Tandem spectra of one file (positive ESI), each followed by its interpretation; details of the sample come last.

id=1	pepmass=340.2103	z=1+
130.0855 = 2.4 (C6H12NO2+);
234.1473 = 1.6 (C14H20NO2+ (C4H10O3 lost));
246.1477 = 2.5 (C15H20NO2+ (C3H10O3 lost));
262.1421 = 1.5 (C15H20NO3+ (C3H10O2 lost));
264.1581 = 6.8 (C15H22NO3+ (C3H8O2 lost));
276.1943 = 3.5 (C17H26NO2+ (CH2O2 + H2O lost));
280.1532 = 1.4;
286.1787 = 3.2 (C18H24NO2+ (3 H2O lost));
304.1891 = 37.4 (C18H26NO3+ (2 H2O lost));
322.1997 = 33.9 (C18H28NO4+ (H2O lost));
322.2422 = 1.3;
340.2104 = 100.0 (precursor)
$$$$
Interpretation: C18H30NO5+; most likely C18H29NO5 as [M+H]+. No structure assigned. RT = 252 s

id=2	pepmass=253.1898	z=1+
81.0694 = 0.6;
99.0434 = 0.6;
107.0848 = 0.5;
109.0642 = 0.6;
165.1378 = 16.8 (C10H17N2+ (C4H8O2 lost));
166.1455 = 9.0;
179.1531 = 0.5;
193.1690 = 11.7 (C12H21N2+ (C2H4O2 lost));
204.0640 = 1.2;
207.1839 = 0.6;
221.0925 = 0.9;
221.1281 = 0.7;
235.1792 = 15.1 (C14H23N2O+ (H2O lost));
253.1896 = 100.0 (precursor)
$$$$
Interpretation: Ion formula probably C14H25N2O2+. RT = 253 s

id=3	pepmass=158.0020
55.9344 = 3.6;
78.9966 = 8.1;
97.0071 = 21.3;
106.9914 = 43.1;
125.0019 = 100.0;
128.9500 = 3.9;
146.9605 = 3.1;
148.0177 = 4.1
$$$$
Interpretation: Unknown. RT = 254 s

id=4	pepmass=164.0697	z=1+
72.0439 = 4.9 (C3H6NO+ (C6H4O lost));
82.0133 = 4.9;
91.0536 = 2.4;
93.0694 = 2.3;
100.0238 = 17.4;
108.0802 = 29.3 (C7H10N+ (C2O2 lost));
118.0341 = 6.5;
119.0849 = 6.7;
122.0591 = 3.4 (C7H8NO+ (C2H2O lost));
136.0750 = 74.5 (C8H10NO+ (CO lost));
139.9809 = 2.8;
140.9815 = 7.6;
141.9775 = 2.9;
146.0593 = 3.8 (C9H8NO+ (H2O lost));
147.0796 = 5.5;
164.0696 = 100.0 (precursor)
$$$$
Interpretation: Ion formula C9H10NO2+; adduct and structure open. RT = 254 s

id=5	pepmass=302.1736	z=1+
95.0485 = 1.0 (C6H7O+);
99.0434 = 1.4 (C5H7O2+);
101.0591 = 1.1 (C5H9O2+);
116.0698 = 1.4 (C5H10NO2+ (C13H14O lost));
124.0750 = 5.9 (C7H10NO+ (C11H14O2 lost));
128.0697 = 1.1 (C6H10NO2+ (C12H14O lost));
133.1003 = 1.5 (C10H13+ (C8H11NO3 lost));
150.0542 = 7.9 (C8H8NO2+ (C10H16O lost));
153.0901 = 1.4 (C9H13O2+ (C9H11NO lost));
158.0956 = 1.3 (C11H12N+ (C7H12O3 lost));
161.0954 = 3.9 (C11H13O+ (C7H11NO2 lost));
179.1051 = 0.9 (C11H15O2+ (C7H9NO lost));
186.0903 = 1.3 (C12H12NO+ (C6H12O2 lost));
204.1005 = 1.8 (C12H14NO2+ (C6H10O lost));
216.1015 = 1.8 (C13H14NO2+ (C5H10O lost));
218.1161 = 3.7 (C13H16NO2+ (C5H8O lost));
224.1420 = 0.8;
226.1212 = 1.2 (C15H16NO+ (C3H8O2 lost));
241.1441 = 1.2;
242.1523 = 3.4 (C16H20NO+ (C2H4O2 lost));
246.1112 = 21.9 (C14H16NO3+ (C4H8 lost));
249.1471 = 1.0 (C15H21O3+ (C3H3N lost));
267.1577 = 1.2;
284.1628 = 16.6 (C18H22NO2+ (H2O lost));
284.2198 = 1.2;
302.1734 = 100.0 (precursor)
$$$$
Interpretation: C18H24NO3+; most likely C18H23NO3 as [M+H]+. No structure assigned. RT = 255 s

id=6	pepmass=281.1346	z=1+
59.0491 = 4.7 (C3H7O+);
71.0488 = 1.0 (C4H7O+);
82.9444 = 0.7;
84.9592 = 6.2;
99.0436 = 5.8 (C5H7O2+ (C8H15NaO3 lost));
103.0749 = 1.7 (C5H11O2+ (C8H11NaO3 lost));
109.0641 = 0.7 (C7H9O+ (C6H13NaO4 lost));
126.0906 = 0.6;
139.0359 = 10.3 (C5H8NaO3+ (C8H14O2 lost));
147.1008 = 1.2 (C7H15O3+ (C6H7NaO2 lost));
161.0951 = 0.6 (C11H13O+ (C2H9NaO4 lost));
163.0740 = 0.6 (C10H11O2+ (C3H11NaO3 lost));
165.0878 = 11.3 (C8H14NaO2+ (C5H8O3 lost));
178.1220 = 1.5;
191.1033 = 1.9 (C10H16NaO2+ (C3H6O3 lost));
209.0834 = 1.1;
209.1139 = 0.6 (C10H18NaO3+ (C3H4O2 lost));
216.9494 = 3.3;
223.0929 = 4.7 (C10H16NaO4+ (C3H6O lost));
227.0944 = 1.0;
234.9601 = 3.1;
245.1153 = 1.0;
253.0733 = 1.7;
263.1252 = 1.8;
263.1747 = 0.9;
271.0847 = 1.6;
281.1344 = 100.0 (precursor)
$$$$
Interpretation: C13H22NaO5+; most likely C13H22O5 as [M+Na]+. No structure assigned. This ion alone may not settle the call. RT = 255 s

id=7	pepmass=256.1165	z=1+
59.0491 = 6.5 (C3H7O+ (C9H11NO4 lost));
72.0804 = 7.5 (C4H10N+ (C8H8O5 lost));
73.0643 = 8.4 (C4H9O+ (C8H9NO4 lost));
82.0283 = 7.5 (C4H4NO+ (C8H14O4 lost));
84.9592 = 8.1;
86.0960 = 6.2 (C5H12N+ (C7H6O5 lost));
94.0645 = 4.1 (C6H8N+ (C6H10O5 lost));
108.0801 = 3.9;
114.0543 = 11.1 (C5H8NO2+ (C7H10O3 lost));
129.0539 = 13.8 (C6H9O3+ (C6H9NO2 lost));
136.0750 = 14.3 (C8H10NO+ (C4H8O4 lost));
140.1060 = 3.1;
142.0492 = 21.9 (C6H8NO3+ (C6H10O2 lost));
158.9270 = 7.5;
168.1009 = 40.1 (C9H14NO2+ (C3H4O3 lost));
176.9372 = 4.6;
182.0802 = 4.5 (C9H12NO3+ (C3H6O2 lost));
186.9216 = 5.1;
196.0957 = 100.0 (C10H14NO3+ (C2H4O2 lost));
204.9319 = 6.2;
214.9161 = 3.5;
228.1218 = 24.5 (C11H18NO4+ (CO lost));
232.9266 = 21.6;
250.9368 = 13.7
$$$$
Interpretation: Ion formula C12H18NO5+; adduct and structure open. Likely class: Carboxylic acids and derivatives. RT = 256 s

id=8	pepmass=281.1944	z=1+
59.0491 = 100.0 (C3H7O+);
103.0748 = 42.8 (C5H11O2+ (C8H18O4 lost));
147.1007 = 35.3 (C7H15O3+ (C6H14O3 lost));
216.9492 = 4.3;
223.0924 = 5.6;
234.9600 = 4.4
$$$$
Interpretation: C13H29O6+; most likely C13H28O6 as [M+H]+. No structure assigned. Likely class: Organooxygen compounds. RT = 258 s.
Possible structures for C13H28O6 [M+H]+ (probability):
COCCOCCOCCOCC(C)OCCOC (in silico) (0.06)
COCCOCCOCCOCC(C)OCC(C)O (in silico) (0.06)
not listed (0.88)

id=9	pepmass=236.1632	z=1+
136.1113 = 2.0;
190.1579 = 27.2 (C13H20N+ (CH2O2 lost));
218.1527 = 64.7 (C14H20NO+ (H2O lost));
236.1630 = 100.0 (precursor)
$$$$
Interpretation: C14H22NO2+; most likely C14H21NO2 as [M+H]+. No structure assigned. RT = 259 s.
Possible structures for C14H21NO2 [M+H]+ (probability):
3-methyl-2-(4-propylanilino)butanoic acid, CCCc1ccc(NC(C(=O)O)C(C)C)cc1 (0.07)
2,2-dimethyl-3-(4-propylanilino)propanoic acid, CCCc1ccc(NCC(C)(C)C(=O)O)cc1 (0.03)
not listed (0.90)

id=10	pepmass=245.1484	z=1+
69.0696 = 26.0 (C5H9+ (C6H12N2O4 lost));
83.0851 = 17.6 (C6H11+ (C5H10N2O4 lost));
86.0959 = 56.7 (C5H12N+ (C6H9NO4 lost));
97.0643 = 7.4 (C6H9O+ (C5H12N2O3 lost));
100.0387 = 79.2 (C4H6NO2+ (C7H15NO2 lost));
117.0539 = 15.7 (C5H9O3+ (C6H12N2O lost));
125.0954 = 3.7;
129.0902 = 4.3 (C7H13O2+ (C4H8N2O2 lost));
146.1168 = 31.2 (C7H16NO2+ (C4H5NO2 lost));
168.1010 = 100.0 (C9H14NO2+ (C2H7NO2 lost));
171.1008 = 4.7 (C9H15O3+ (C2H6N2O lost));
185.1275 = 4.2 (C9H17N2O2+ (C2H4O2 lost));
196.0957 = 4.8 (C10H14NO3+ (CH7NO lost));
200.1271 = 7.9 (C10H18NO3+ (CH3NO lost));
213.1223 = 3.1;
228.1218 = 77.3 (C11H18NO4+ (NH3 lost))
$$$$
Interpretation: Ion formula C11H21N2O4+; adduct and structure open. Likely class: Carboxylic acids and derivatives. RT = 262 s

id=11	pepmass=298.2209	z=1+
59.0491 = 100.0 (C3H7O+);
103.0748 = 49.8 (C5H11O2+ (C8H21NO4 lost));
147.1007 = 85.1 (C7H15O3+ (C6H17NO3 lost));
205.1423 = 6.0 (C10H21O4+ (C3H11NO2 lost));
229.0736 = 12.7;
247.0831 = 5.0;
257.0679 = 3.9;
275.0789 = 16.5;
281.1942 = 17.5 (C13H29O6+ (NH3 lost))
$$$$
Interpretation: C13H32NO6+; most likely C13H28O6 as [M+NH4]+. No structure assigned. Likely class: Organooxygen compounds. RT = 263 s

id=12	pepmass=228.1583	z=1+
60.0443 = 5.3 (C2H6NO+ (C10H16O2 lost));
69.0696 = 51.9 (C5H9+ (C7H13NO3 lost));
70.0648 = 8.6 (C4H8N+ (C8H14O3 lost));
72.0440 = 4.4 (C3H6NO+ (C9H16O2 lost));
87.0436 = 4.0;
87.0799 = 3.7;
94.0646 = 11.8 (C6H8N+ (C6H14O3 lost));
95.0485 = 8.3 (C6H7O+ (C6H15NO2 lost));
95.0849 = 3.6;
97.0643 = 12.5 (C6H9O+ (C6H13NO2 lost));
100.0387 = 100.0 (C4H6NO2+ (C8H16O lost));
107.0849 = 4.4 (C8H11+ (C4H11NO3 lost));
109.1006 = 13.9 (C8H13+ (C4H9NO3 lost));
126.0544 = 4.8 (C6H8NO2+ (C6H14O lost));
129.0903 = 3.4;
136.0751 = 12.9;
139.1110 = 14.4 (C9H15O+ (C3H7NO2 lost));
150.1267 = 6.8 (C10H16N+ (C2H6O3 lost));
151.1109 = 13.5 (C10H15O+ (C2H7NO2 lost));
168.1010 = 67.5 (C9H14NO2+ (C3H8O lost));
168.1373 = 44.8 (C10H18NO+ (C2H4O2 lost));
186.1479 = 31.1 (C10H20NO2+ (C2H2O lost));
192.1371 = 20.2 (C12H18NO+ (2 H2O lost));
193.1211 = 3.3;
200.1268 = 8.1 (C10H18NO3+ (C2H4 lost));
210.1115 = 10.1;
210.1474 = 17.8 (C12H20NO2+ (H2O lost));
228.1579 = 82.1 (precursor)
$$$$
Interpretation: Ion formula C12H22NO3+; adduct and structure open. RT = 263 s

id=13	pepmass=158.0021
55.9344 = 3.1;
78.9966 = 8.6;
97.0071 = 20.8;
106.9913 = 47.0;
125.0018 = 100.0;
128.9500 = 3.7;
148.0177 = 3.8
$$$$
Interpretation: Unknown. RT = 265 s

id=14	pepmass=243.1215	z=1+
71.0487 = 4.7 (C4H7O+ (C8H12O4 lost));
81.0694 = 15.2 (C6H9+ (C6H10O5 lost));
93.0694 = 7.1 (C7H9+ (C5H10O5 lost));
95.0850 = 22.6 (C7H11+ (C5H8O5 lost));
97.0643 = 4.4 (C6H9O+ (C6H10O4 lost));
99.0435 = 61.8 (C5H7O2+ (C7H12O3 lost));
105.0694 = 5.0 (C8H9+ (C4H10O5 lost));
109.0642 = 6.1 (C7H9O+ (C5H10O4 lost));
109.1007 = 4.5 (C8H13+ (C4H6O5 lost));
119.0848 = 54.0 (C9H11+ (C3H8O5 lost));
123.0797 = 75.1 (C8H11O+ (C4H8O4 lost));
125.0590 = 9.8 (C7H9O2+ (C5H10O3 lost));
127.0747 = 11.6 (C7H11O2+ (C5H8O3 lost));
133.0641 = 7.4 (C9H9O+ (C3H10O4 lost));
137.0954 = 13.8 (C9H13O+ (C3H6O4 lost));
141.0902 = 9.5 (C8H13O2+ (C4H6O3 lost));
147.0796 = 44.6 (C10H11O+ (C2H8O4 lost));
149.0952 = 5.1 (C10H13O+ (C2H6O4 lost));
151.0745 = 11.4 (C9H11O2+ (C3H8O3 lost));
155.1058 = 19.5 (C9H15O2+ (C3H4O3 lost));
165.0901 = 48.0 (C10H13O2+ (C2H6O3 lost));
175.0744 = 8.5 (C11H11O2+ (CH8O3 lost));
183.1007 = 100.0 (C10H15O3+ (C2H4O2 lost));
189.1264 = 5.3;
193.0849 = 7.7 (C11H13O3+ (CH6O2 lost));
207.1006 = 7.6 (C12H15O3+ (2 H2O lost));
207.1364 = 10.1;
211.0954 = 18.1 (C11H15O4+ (CH4O lost))
$$$$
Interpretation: C12H19O5+; most likely C12H18O5 as [M+H]+. No structure assigned. RT = 266 s

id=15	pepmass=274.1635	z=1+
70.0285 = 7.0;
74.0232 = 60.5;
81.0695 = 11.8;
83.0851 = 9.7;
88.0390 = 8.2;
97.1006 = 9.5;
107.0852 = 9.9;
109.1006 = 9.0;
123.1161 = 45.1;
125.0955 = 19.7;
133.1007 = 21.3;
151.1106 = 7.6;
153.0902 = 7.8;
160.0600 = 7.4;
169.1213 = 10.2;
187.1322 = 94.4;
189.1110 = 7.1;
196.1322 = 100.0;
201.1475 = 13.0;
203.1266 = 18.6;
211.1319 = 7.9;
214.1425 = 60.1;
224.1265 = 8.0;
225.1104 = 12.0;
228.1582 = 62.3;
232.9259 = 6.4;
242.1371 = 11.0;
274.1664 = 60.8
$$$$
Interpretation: No confident match or formula. RT = 269 s

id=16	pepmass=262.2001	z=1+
71.0488 = 11.6 (C4H7O+ (C9H21NO3 lost));
84.9591 = 9.1;
85.0645 = 4.7 (C5H9O+ (C8H19NO3 lost));
95.0852 = 4.4 (C7H11+ (C6H17NO4 lost));
99.0435 = 9.4 (C5H7O2+ (C8H21NO2 lost));
99.0798 = 7.6 (C6H11O+ (C7H17NO3 lost));
103.0388 = 7.5 (C4H7O3+ (C9H21NO lost));
107.0849 = 5.4 (C8H11+ (C5H17NO4 lost));
109.1006 = 54.2 (C8H13+ (C5H15NO4 lost));
119.0849 = 4.2 (C9H11+ (C4H17NO4 lost));
121.1003 = 5.4 (C9H13+ (C4H15NO4 lost));
123.0797 = 17.7 (C8H11O+ (C5H17NO3 lost));
127.0748 = 9.1 (C7H11O2+ (C6H17NO2 lost));
127.1111 = 72.0 (C8H15O+ (C5H13NO3 lost));
133.1006 = 7.4 (C10H13+ (C3H15NO4 lost));
149.1318 = 9.4 (C11H17+ (C2H11NO4 lost));
151.1111 = 26.3 (C10H15O+ (C3H13NO3 lost));
167.1423 = 5.0 (C11H19O+ (C2H9NO3 lost));
169.1213 = 10.7 (C10H17O2+ (C3H11NO2 lost));
173.1317 = 5.7 (C13H17+ (H11NO4 lost));
191.1418 = 15.7 (C13H19O+ (H9NO3 lost));
206.0804 = 5.4;
209.1525 = 68.6 (C13H21O2+ (2 H2O + NH3 lost));
227.1267 = 4.6;
227.1628 = 100.0 (C13H23O3+ (H2O + NH3 lost));
238.9450 = 5.3;
244.1309 = 10.3;
244.1684 = 11.1
$$$$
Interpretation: C13H28NO4+; most likely C13H24O4 as [M+NH4]+. No structure assigned. RT = 271 s.
Possible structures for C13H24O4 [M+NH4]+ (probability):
CC(=O)CCC(O)C1(C)CCC(C(C)(C)O)O1 (0.11)
not listed (0.89)

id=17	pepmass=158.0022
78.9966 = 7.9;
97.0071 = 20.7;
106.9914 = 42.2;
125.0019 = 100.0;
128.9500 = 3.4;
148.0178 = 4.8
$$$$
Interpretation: No annotation. RT = 272 s

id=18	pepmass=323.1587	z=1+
84.0439 = 20.7 (C4H6NO+);
120.0802 = 100.0 (C8H10N+);
121.0641 = 6.9 (C8H9O+);
131.0485 = 4.0 (C9H7O+ (C7H16N2O4 lost));
144.0647 = 9.8 (C6H10NO3+ (C10H13NO2 lost));
163.0746 = 6.9 (C10H11O2+ (C6H12N2O3 lost));
180.1010 = 79.9 (C10H14NO2+ (C6H9NO3 lost));
186.0908 = 4.3 (C12H12NO+ (C4H11NO4 lost));
207.0981 = 6.1;
246.1113 = 6.9 (C14H16NO3+ (C2H7NO2 lost));
287.1763 = 5.1;
305.1371 = 5.5;
305.1873 = 14.2;
306.1327 = 8.1 (C16H20NO5+ (NH3 lost))
$$$$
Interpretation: Ion formula C16H23N2O5+; adduct and structure open. Likely class: Carboxylic acids and derivatives. RT = 272 s

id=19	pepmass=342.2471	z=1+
59.0491 = 47.7 (C3H7O+);
89.0592 = 4.4 (C4H9O2+);
103.0748 = 100.0 (C5H11O2+);
147.1008 = 12.6 (C7H15O3+ (C8H21NO4 lost));
191.1266 = 4.0;
209.1374 = 3.3;
325.2203 = 8.7 (C15H33O7+ (NH3 lost))
$$$$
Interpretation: C15H36NO7+; most likely C15H32O7 as [M+NH4]+. No structure assigned. Likely class: Organooxygen compounds. RT = 272 s.
Possible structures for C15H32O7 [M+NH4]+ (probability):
CCOCCOCCOCCOCCOCCOCCOC (0.13)
COCCOCCOCCOCCOCCCOCCCO (in silico) (0.04)
COCCOCCCOCCOCCOCCOCCOC (in silico) (0.04)
COCCOCCOCCOCCOCC(C)OCC(C)O (in silico) (0.03)
not listed (0.76)

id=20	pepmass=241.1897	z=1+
71.0488 = 5.0 (C4H7O+ (C9H18N2O lost));
81.0694 = 3.3;
85.0279 = 3.3;
95.0850 = 3.4;
99.0435 = 29.9 (C5H7O2+ (C8H18N2 lost));
101.1068 = 4.1 (C5H13N2+ (C8H12O2 lost));
107.0849 = 6.3 (C8H11+ (C5H14N2O2 lost));
109.0641 = 5.0 (C7H9O+ (C6H16N2O lost));
115.1223 = 100.0 (C6H15N2+ (C7H10O2 lost));
123.0797 = 5.5 (C8H11O+ (C5H14N2O lost));
125.0954 = 7.1 (C8H13O+ (C5H12N2O lost));
127.0746 = 10.4 (C7H11O2+ (C6H14N2 lost));
149.0953 = 3.3;
163.1109 = 3.5;
165.0903 = 3.4;
181.0848 = 3.0;
183.1007 = 3.9;
195.1002 = 4.1;
205.1210 = 3.1;
209.1635 = 3.3;
223.0946 = 5.2;
223.1300 = 4.8;
241.1896 = 88.1 (precursor)
$$$$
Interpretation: Ion formula C13H25N2O2+; adduct and structure open. RT = 275 s

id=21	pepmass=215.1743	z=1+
59.0603 = 2.1 (C2H7N2+ (C9H16O2 lost));
71.0489 = 2.5 (C4H7O+ (C7H16N2O lost));
72.0440 = 39.0 (C3H6NO+ (C8H17NO lost));
75.0549 = 18.9 (C2H7N2O+ (C9H16O lost));
84.9592 = 3.5;
95.0849 = 2.1 (C7H11+ (C4H12N2O2 lost));
100.0751 = 4.7 (C5H10NO+ (C6H13NO lost));
100.1115 = 6.2 (C6H14N+ (C5H9NO2 lost));
112.1114 = 6.6 (C7H14N+ (C4H9NO2 lost));
117.1015 = 7.7 (C5H13N2O+ (C6H10O lost));
123.1160 = 2.1 (C9H15+ (C2H8N2O2 lost));
125.0955 = 3.3 (C8H13O+ (C3H10N2O lost));
129.1379 = 1.7 (C7H17N2+ (C4H6O2 lost));
137.0954 = 2.0 (C9H13O+ (C2H10N2O lost));
141.1266 = 3.1 (C9H17O+ (C2H6N2O lost));
143.1062 = 1.6 (C8H15O2+ (C3H8N2 lost));
157.1328 = 2.1 (C8H17N2O+ (C3H6O lost));
158.9269 = 2.5;
170.1528 = 1.9 (C10H20NO+ (CH3NO lost));
176.9371 = 2.1;
180.1097 = 2.1;
183.1483 = 7.8 (C10H19N2O+ (CH4O lost));
192.9763 = 3.7;
197.1160 = 2.8;
197.1640 = 1.9 (C11H21N2O+ (H2O lost));
198.1196 = 11.0;
204.9321 = 1.8;
215.1742 = 100.0 (precursor)
$$$$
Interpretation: Ion formula C11H23N2O2+; adduct and structure open. RT = 275 s

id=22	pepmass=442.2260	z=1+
83.0850 = 12.6 (C6H11+);
111.0797 = 13.0 (C7H11O+);
139.0748 = 11.7 (C8H11O2+);
143.1063 = 3.4;
157.0851 = 13.8 (C8H13O3+);
171.1012 = 4.0 (C9H15O3+);
175.0957 = 6.2 (C8H15O4+);
189.1111 = 33.5 (C9H17O4+);
213.1109 = 12.4 (C11H17O4+);
231.1214 = 5.3 (C11H19O5+);
245.1370 = 100.0 (C12H21O5+ (C6H15NO6 lost));
263.1464 = 3.9
$$$$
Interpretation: C18H36NO11+; most likely C18H32O11 as [M+NH4]+. No structure assigned. RT = 276 s

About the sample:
Listed for the study as a whole: environmental samples, Synechococcus
Instrument: Q Exactive Plus
Preparation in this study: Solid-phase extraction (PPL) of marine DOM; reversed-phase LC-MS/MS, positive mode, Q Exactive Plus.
Material: algal extract
Method: positive mode MS2, Q Exactive Plus
Study: DOM Inter-Laboratory-LCMS-2021-Lab030
Tags: DOM, Interlab study
